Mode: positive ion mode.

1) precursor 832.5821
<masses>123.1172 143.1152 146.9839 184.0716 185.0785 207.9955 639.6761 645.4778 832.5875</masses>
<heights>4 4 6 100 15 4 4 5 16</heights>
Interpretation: Likely formula C48H82NO8P ([M+H]+, ion C48H83NO8P+). Class: Glycerophospholipids. Estimated probability 0.96. RT 6.7 min.
Annotated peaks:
832.5875 precursor
146.9839 C4H4O4P+
123.1172 C9H15+

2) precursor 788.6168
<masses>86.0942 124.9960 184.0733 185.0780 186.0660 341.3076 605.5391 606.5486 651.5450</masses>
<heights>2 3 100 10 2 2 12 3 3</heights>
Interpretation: PC 36:1, C44H86NO8P, [M+H]+; phosphatidylcholine by its class-specific fragments. Sum composition; the individual chains are not resolved. RT 7.5 min.

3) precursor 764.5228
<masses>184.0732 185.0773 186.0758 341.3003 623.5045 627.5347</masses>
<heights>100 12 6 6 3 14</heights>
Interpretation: The ion is C43H75NO8P+. Class: Glycerophospholipids. Estimated probability 0.99. RT 9.5 min.
Annotated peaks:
627.5347 C41H71O4+

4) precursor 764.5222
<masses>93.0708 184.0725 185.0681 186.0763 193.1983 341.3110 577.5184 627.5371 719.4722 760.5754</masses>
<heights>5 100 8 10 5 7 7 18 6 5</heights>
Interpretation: Tentative composition C43H75NO8P+. Class: Glycerophospholipids. Estimated probability 0.82. RT 10.8 min.
Annotated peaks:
627.5371 C41H71O4+
577.5184 C37H69O4+
93.0708 C7H9+

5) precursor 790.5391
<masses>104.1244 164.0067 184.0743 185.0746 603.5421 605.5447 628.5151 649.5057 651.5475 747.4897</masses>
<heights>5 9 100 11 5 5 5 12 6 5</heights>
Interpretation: The ion is C45H77NO8P+. Class: Glycerophospholipids. Estimated probability 0.96. RT 10.8 min.
Annotated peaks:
747.4897 C43H72O8P+ (C2H5N lost)

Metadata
MS platform: maXis
Method: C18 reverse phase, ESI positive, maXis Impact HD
Run type: blank
Title: Antibiotic Mice All Tissue
